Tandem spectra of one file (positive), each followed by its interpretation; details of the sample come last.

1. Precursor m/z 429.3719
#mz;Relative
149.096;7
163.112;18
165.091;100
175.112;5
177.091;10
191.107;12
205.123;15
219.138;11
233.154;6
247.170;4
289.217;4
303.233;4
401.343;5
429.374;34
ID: Ion formula C29H49O2+; adduct and structure open. Class: Prenol lipids. Retention time: 1241 s.
Annotated peaks: 149.096: C10H13O+ | 163.112: C11H15O+ | 165.091: C10H13O2+ | 175.112: C12H15O+ | 177.091: C11H13O2+ | 191.107: C12H15O2+ | 205.123: C13H17O2+ | 219.138: C14H19O2+ | 233.154: C15H21O2+ | 247.170: C16H23O2+ | 289.217: C19H29O2+ | 303.233: C20H31O2+ | 401.343: C27H45O2+ (C2H4 lost) | 429.374: C29H49O2+ precursor

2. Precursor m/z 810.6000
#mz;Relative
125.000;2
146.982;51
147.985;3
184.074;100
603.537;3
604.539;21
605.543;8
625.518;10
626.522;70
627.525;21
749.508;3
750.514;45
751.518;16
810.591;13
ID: Likely formula C46H84NO8P ([M+H]+, ion C46H85NO8P+). Class: Glycerophospholipids. Retention time: 1256 s.
Annotated peaks: 184.074: C5H15NO4P+

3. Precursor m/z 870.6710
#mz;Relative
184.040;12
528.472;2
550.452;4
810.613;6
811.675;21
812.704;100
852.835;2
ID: Unknown. Retention time: 1281 s.

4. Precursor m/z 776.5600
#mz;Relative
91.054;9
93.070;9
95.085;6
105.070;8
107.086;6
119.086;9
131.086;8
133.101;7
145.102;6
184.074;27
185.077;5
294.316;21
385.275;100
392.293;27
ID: Ion formula C45H79NO7P+; adduct and structure open. Class: Glycerophospholipids. Retention time: 1289 s.
Annotated peaks: 91.054: C7H7+ | 93.070: C7H9+ | 95.085: C7H11+ | 105.070: C8H9+ | 107.086: C8H11+ | 119.086: C9H11+ | 131.086: C10H11+ | 133.101: C10H13+ | 145.102: C11H13+ | 184.074: C5H15NO4P+ | 294.316: C20H40N+ | 385.275: C25H37O3+

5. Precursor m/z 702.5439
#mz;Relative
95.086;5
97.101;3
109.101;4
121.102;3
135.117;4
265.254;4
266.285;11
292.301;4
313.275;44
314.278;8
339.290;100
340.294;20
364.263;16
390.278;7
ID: Ion formula C39H77NO7P+; adduct and structure open. Class: Glycerophospholipids. Retention time: 1304 s.
Annotated peaks: 95.086: C7H11+ | 266.285: C18H36N+ | 313.275: C19H37O3+ | 339.290: C21H39O3+ | 390.278: C20H41NO4P+

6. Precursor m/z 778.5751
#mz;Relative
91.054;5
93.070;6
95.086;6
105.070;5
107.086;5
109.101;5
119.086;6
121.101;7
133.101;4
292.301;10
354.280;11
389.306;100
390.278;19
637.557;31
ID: Likely formula C45H80NO7P ([M+H]+, ion C45H81NO7P+). Class: Glycerophospholipids. Retention time: 1306 s.
Annotated peaks: 91.054: C7H7+ | 93.070: C7H9+ | 95.086: C7H11+ | 105.070: C8H9+ | 107.086: C8H11+ | 109.101: C8H13+ | 119.086: C9H11+ | 121.101: C9H13+ | 133.101: C10H13+ | 292.301: C20H38N+ | 354.280: C24H36NO+ | 389.306: C25H41O3+ | 637.557: C43H73O3+

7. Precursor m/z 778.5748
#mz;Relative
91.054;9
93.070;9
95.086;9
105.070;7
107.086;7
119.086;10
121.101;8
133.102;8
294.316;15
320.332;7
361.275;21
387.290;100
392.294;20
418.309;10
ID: Ion formula C45H81NO7P+; adduct and structure open. Class: Glycerophospholipids. Retention time: 1316 s.
Annotated peaks: 91.054: C7H7+ | 93.070: C7H9+ | 95.086: C7H11+ | 105.070: C8H9+ | 107.086: C8H11+ | 119.086: C9H11+ | 121.101: C9H13+ | 133.102: C10H13+ | 294.316: C20H40N+ | 320.332: C22H42N+ | 361.275: C23H37O3+ | 387.290: C25H39O3+

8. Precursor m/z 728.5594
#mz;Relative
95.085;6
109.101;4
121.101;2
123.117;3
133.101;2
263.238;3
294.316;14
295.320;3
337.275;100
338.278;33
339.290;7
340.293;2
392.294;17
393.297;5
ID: Ion formula C41H79NO7P+; adduct and structure open. Class: Glycerophospholipids. Retention time: 1324 s.
Annotated peaks: 95.085: C7H11+ | 109.101: C8H13+ | 294.316: C20H40N+ | 337.275: C21H37O3+ | 339.290: C21H39O3+

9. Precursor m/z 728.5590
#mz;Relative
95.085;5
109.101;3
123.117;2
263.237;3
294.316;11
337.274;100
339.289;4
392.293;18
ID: Ion formula C41H79NO7P+; adduct and structure open. Class: Glycerophospholipids. Retention time: 1332 s.
Annotated peaks: 95.085: C7H11+ | 294.316: C20H40N+ | 337.274: C21H37O3+

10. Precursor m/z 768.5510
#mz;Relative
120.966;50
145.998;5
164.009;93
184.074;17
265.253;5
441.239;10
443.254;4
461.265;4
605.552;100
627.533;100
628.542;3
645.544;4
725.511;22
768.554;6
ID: Ion formula C41H80NNaO8P+; adduct and structure open. Class: Glycerophospholipids. Retention time: 1342 s.
Annotated peaks: 145.998: C2H6NNaO3P+ | 164.009: C2H8NNaO4P+ | 265.253: C18H33O+ | 441.239: C21H39NaO6P+ | 627.533: C39H72NaO4+ | 645.544: C39H74NaO5+ | 725.511: C39H75NaO8P+ (C2H5N lost) | 768.554: C41H80NNaO8P+ precursor

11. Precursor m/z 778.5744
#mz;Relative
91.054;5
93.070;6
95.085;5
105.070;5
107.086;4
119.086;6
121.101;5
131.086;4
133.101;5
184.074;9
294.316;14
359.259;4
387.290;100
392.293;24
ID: Ion formula C45H81NO7P+; adduct and structure open. Class: Glycerophospholipids. Retention time: 1343 s.
Annotated peaks: 91.054: C7H7+ | 93.070: C7H9+ | 95.085: C7H11+ | 105.070: C8H9+ | 107.086: C8H11+ | 119.086: C9H11+ | 121.101: C9H13+ | 131.086: C10H11+ | 133.101: C10H13+ | 184.074: C5H15NO4P+ | 294.316: C20H40N+ | 387.290: C25H39O3+

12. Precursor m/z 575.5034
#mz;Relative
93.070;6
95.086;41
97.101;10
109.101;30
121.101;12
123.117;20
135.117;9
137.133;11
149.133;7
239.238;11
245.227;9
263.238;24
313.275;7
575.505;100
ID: Ion formula C37H67O4+; adduct and structure open. Class: Glycerolipids. Retention time: 1344 s.
Annotated peaks: 93.070: C7H9+ | 95.086: C7H11+ | 97.101: C7H13+ | 109.101: C8H13+ | 121.101: C9H13+ | 123.117: C9H15+ | 135.117: C10H15+ | 137.133: C10H17+ | 149.133: C11H17+ | 239.238: C16H31O+ | 245.227: C18H29+ | 263.238: C18H31O+ | 313.275: C19H37O3+ | 575.505: C37H67O4+ precursor

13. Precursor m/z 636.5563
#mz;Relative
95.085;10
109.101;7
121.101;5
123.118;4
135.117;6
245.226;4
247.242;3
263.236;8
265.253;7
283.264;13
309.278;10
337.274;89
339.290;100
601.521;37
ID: Head-group and chain ions give diacylglycerol: DG 18:1_18:2, C39H70O5, [M+NH4]+. Retention time: 1348 s.
Annotated peaks: 95.085: C7H11+ | 109.101: C8H13+ | 121.101: C9H13+ | 135.117: C10H15+ | 263.236: C18H31O+ | 265.253: C18H33O+ | 283.264: C18H35O2+ | 309.278: C20H37O2+ | 337.274: C21H37O3+ | 339.290: C21H39O3+ | 601.521: C39H69O4+ (H2O + NH3 lost)

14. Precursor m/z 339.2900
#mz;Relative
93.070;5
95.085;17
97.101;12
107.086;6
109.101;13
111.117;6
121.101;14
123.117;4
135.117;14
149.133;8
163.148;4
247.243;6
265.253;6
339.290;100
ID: Ion formula C21H39O3+; adduct and structure open. Retention time: 1354 s.
Annotated peaks: 93.070: C7H9+ | 95.085: C7H11+ | 97.101: C7H13+ | 107.086: C8H11+ | 109.101: C8H13+ | 111.117: C8H15+ | 121.101: C9H13+ | 123.117: C9H15+ | 135.117: C10H15+ | 149.133: C11H17+ | 163.148: C12H19+ | 247.243: C18H31+ (C3H8O3 lost) | 265.253: C18H33O+ (C3H6O2 lost) | 339.290: C21H39O3+ precursor

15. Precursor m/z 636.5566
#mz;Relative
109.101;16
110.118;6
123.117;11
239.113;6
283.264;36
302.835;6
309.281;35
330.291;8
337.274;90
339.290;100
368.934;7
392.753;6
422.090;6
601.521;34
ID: DG 18:1_18:2, C39H70O5, [M+NH4]+; diacylglycerol by its class-specific fragments. Double-bond positions are not determined. Retention time: 1356 s.
Annotated peaks: 109.101: C8H13+ | 123.117: C9H15+ | 283.264: C18H35O2+ | 309.281: C20H37O2+ | 337.274: C21H37O3+ | 339.290: C21H39O3+ | 601.521: C39H69O4+ (H2O + NH3 lost)

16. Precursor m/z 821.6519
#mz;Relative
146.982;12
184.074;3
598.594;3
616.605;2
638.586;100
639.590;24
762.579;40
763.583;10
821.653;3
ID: Likely formula C46H91N2O6P ([M+Na]+, ion C46H91N2NaO6P+). Class: Sphingolipids. Retention time: 1357 s.
Annotated peaks: 146.982: C2H5NaO4P+ | 762.579: C43H82NNaO6P+ (C3H9N lost) | 821.653: C46H91N2NaO6P+ precursor

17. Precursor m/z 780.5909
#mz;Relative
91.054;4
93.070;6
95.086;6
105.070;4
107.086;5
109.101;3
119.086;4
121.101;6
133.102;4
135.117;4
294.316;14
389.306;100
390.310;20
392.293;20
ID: Ion formula C45H83NO7P+; adduct and structure open. Class: Glycerophospholipids. Retention time: 1364 s.
Annotated peaks: 93.070: C7H9+ | 95.086: C7H11+ | 105.070: C8H9+ | 107.086: C8H11+ | 119.086: C9H11+ | 121.101: C9H13+ | 135.117: C10H15+ | 294.316: C20H40N+ | 389.306: C25H41O3+

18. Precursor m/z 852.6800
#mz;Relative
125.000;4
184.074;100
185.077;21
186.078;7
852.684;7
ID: ether phosphatidylcholine; PC O-42:4; C50H94NO7P; [M+H]+. Retention time: 1375 s.
Annotated peaks: 125.000: C2H6O4P+ | 184.074: C5H15NO4P+ | 852.684: C50H95NO7P+ precursor

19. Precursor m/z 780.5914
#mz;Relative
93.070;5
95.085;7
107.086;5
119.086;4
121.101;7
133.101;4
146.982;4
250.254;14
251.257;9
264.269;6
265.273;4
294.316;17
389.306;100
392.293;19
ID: Ion formula C45H83NO7P+; adduct and structure open. Class: Glycerophospholipids. Retention time: 1376 s.
Annotated peaks: 93.070: C7H9+ | 95.085: C7H11+ | 107.086: C8H11+ | 119.086: C9H11+ | 121.101: C9H13+ | 250.254: C17H32N+ | 264.269: C18H34N+ | 294.316: C20H40N+ | 389.306: C25H41O3+

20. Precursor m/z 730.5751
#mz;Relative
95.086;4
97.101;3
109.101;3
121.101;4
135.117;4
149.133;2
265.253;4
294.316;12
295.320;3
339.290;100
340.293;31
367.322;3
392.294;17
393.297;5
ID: Ion formula C41H81NO7P+; adduct and structure open. Class: Glycerophospholipids. Retention time: 1378 s.
Annotated peaks: 135.117: C10H15+ | 294.316: C20H40N+ | 339.290: C21H39O3+

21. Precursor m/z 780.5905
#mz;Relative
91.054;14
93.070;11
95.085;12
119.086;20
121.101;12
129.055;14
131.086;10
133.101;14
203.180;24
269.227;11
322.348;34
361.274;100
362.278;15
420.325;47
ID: Ion formula C45H83NO7P+; adduct and structure open. Class: Glycerophospholipids. Retention time: 1383 s.
Annotated peaks: 91.054: C7H7+ | 93.070: C7H9+ | 95.085: C7H11+ | 119.086: C9H11+ | 121.101: C9H13+ | 129.055: C6H9O3+ | 131.086: C10H11+ | 133.101: C10H13+ | 203.180: C15H23+ | 269.227: C20H29+ | 322.348: C22H44N+ | 361.274: C23H37O3+

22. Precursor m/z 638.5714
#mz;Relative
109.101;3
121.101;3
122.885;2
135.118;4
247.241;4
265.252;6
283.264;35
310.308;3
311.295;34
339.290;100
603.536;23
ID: Level 3: DG 18:1_18:1 | C39H72O5 | [M+NH4]+. Retention time: 1402 s.
Annotated peaks: 265.252: C18H33O+ | 283.264: C18H35O2+ | 311.295: C20H39O2+ | 339.290: C21H39O3+ | 603.536: C39H71O4+ (H2O + NH3 lost)

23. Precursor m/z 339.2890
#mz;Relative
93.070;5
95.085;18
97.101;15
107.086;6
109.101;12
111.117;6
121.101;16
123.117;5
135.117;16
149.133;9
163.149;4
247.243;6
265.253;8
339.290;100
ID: Ion formula C21H39O3+; adduct and structure open. Possibly formed in the source. Retention time: 1403 s.
Annotated peaks: 93.070: C7H9+ | 95.085: C7H11+ | 97.101: C7H13+ | 107.086: C8H11+ | 109.101: C8H13+ | 111.117: C8H15+ | 121.101: C9H13+ | 123.117: C9H15+ | 135.117: C10H15+ | 149.133: C11H17+ | 163.149: C12H19+ | 247.243: C18H31+ (C3H8O3 lost) | 265.253: C18H33O+ (C3H6O2 lost) | 339.290: C21H39O3+ precursor

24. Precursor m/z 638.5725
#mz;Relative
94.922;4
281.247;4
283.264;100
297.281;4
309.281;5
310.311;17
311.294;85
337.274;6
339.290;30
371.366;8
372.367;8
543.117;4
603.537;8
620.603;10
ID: Level 3: DG 18:1_18:1 | C39H72O5 | [M+NH4]+. Retention time: 1410 s.
Annotated peaks: 281.247: C18H33O2+ | 283.264: C18H35O2+ | 310.311: C20H40NO+ | 311.294: C20H39O2+ | 337.274: C21H37O3+ | 339.290: C21H39O3+ | 603.537: C39H71O4+ (H2O + NH3 lost)

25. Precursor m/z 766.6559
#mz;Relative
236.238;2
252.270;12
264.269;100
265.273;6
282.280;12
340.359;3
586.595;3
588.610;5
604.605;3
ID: Likely formula C46H89NO8 ([M+H-H2O]+, ion C46H88NO7+). Class: Sphingolipids. Retention time: 1413 s.
Annotated peaks: 252.270: C17H34N+ | 264.269: C18H34N+ | 282.280: C18H36NO+ | 588.610: C40H78NO+

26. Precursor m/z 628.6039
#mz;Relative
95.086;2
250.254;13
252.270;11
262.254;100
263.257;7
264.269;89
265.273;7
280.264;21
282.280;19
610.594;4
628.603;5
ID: Cer 42:3;O2, C42H79NO3, [M+H-H2O]+; ceramide by its class-specific fragments. Sum composition; the individual chains are not resolved. Retention time: 1418 s.
Annotated peaks: 250.254: C17H32N+ | 252.270: C17H34N+ | 262.254: C18H32N+ | 264.269: C18H34N+ | 280.264: C18H34NO+ | 282.280: C18H36NO+ | 610.594: C42H76NO+ (H2O lost) | 628.603: C42H78NO2+ precursor

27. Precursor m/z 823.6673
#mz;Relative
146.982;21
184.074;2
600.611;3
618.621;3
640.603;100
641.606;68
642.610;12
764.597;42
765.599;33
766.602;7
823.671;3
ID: Likely formula C46H93N2O6P ([M+Na]+, ion C46H93N2NaO6P+). Class: Sphingolipids. Retention time: 1423 s.
Annotated peaks: 146.982: C2H5NaO4P+ | 764.597: C43H84NNaO6P+ (C3H9N lost) | 823.671: C46H93N2NaO6P+ precursor

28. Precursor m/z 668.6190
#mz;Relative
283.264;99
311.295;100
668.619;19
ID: Best ion formula, uncertain: C41H82NO5+. Retention time: 1425 s.
Annotated peaks: 283.264: C18H35O2+ | 311.295: C20H39O2+ | 668.619: C41H82NO5+ precursor

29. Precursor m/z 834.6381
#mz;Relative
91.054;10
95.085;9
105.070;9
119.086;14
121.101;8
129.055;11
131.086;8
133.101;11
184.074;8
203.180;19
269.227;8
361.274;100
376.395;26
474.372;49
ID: Ion formula C49H89NO7P+; adduct and structure open. Class: Glycerophospholipids. Retention time: 1439 s.
Annotated peaks: 91.054: C7H7+ | 95.085: C7H11+ | 105.070: C8H9+ | 119.086: C9H11+ | 121.101: C9H13+ | 129.055: C6H9O3+ | 131.086: C10H11+ | 133.101: C10H13+ | 184.074: C5H15NO4P+ | 203.180: C15H23+ | 269.227: C20H29+ | 361.274: C23H37O3+ | 376.395: C26H50N+ | 474.372: C26H53NO4P+

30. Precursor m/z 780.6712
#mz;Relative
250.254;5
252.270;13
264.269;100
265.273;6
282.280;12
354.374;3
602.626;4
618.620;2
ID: Ion formula C47H90NO7+; adduct and structure open. Class: Sphingolipids. Retention time: 1442 s.
Annotated peaks: 250.254: C17H32N+ | 252.270: C17H34N+ | 264.269: C18H34N+ | 282.280: C18H36NO+ | 602.626: C41H80NO+

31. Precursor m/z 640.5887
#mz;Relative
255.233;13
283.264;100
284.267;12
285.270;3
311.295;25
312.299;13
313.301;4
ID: Best ion formula, uncertain: C39H78NO5+. Retention time: 1458 s.
Annotated peaks: 255.233: C16H31O2+ | 283.264: C18H35O2+ | 311.295: C20H39O2+

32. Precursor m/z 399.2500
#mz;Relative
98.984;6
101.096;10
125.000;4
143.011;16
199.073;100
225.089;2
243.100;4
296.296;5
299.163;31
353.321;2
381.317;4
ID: Level 2: Tri(butoxyethyl)phosphate | C18H39O7P | [M+H]+ | CCCCOCCOP(=O)(OCCOCCCC)OCCOCCCC. Compound class: Organic acids and derivatives / Organic phosphoric acids and derivatives. Retention time: 1463 s.
Annotated peaks: 98.984: H4O4P+ | 101.096: C6H13O+ (piece *CCOCCCC) | 125.000: C2H6O4P+ | 143.011: C2H8O5P+ | 199.073: C6H16O5P+ | 225.089: C8H18O5P+ | 243.100: C8H20O6P+ | 299.163: C12H28O6P+ (piece *OP(=O)(OCCOCCCC)OCCOCCCC)

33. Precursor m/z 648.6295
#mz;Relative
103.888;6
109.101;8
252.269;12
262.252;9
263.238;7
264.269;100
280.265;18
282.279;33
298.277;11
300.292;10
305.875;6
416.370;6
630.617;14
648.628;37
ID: Level 3: Cer 18:1;O2/24:1 | C42H81NO3 | [M+H]+. Retention time: 1467 s.
Annotated peaks: 109.101: C8H13+ | 252.269: C17H34N+ | 262.252: C18H32N+ | 263.238: C18H31O+ | 264.269: C18H34N+ | 280.265: C18H34NO+ | 282.279: C18H36NO+ | 300.292: C18H38NO2+ | 630.617: C42H80NO2+ (H2O lost) | 648.628: C42H82NO3+ precursor

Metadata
Source: Homo sapiens
Mass spectrometer: LTQ Velos ETD
Method: LC-MS/MS lipidomics, positive mode
Material: blood plasma
Title: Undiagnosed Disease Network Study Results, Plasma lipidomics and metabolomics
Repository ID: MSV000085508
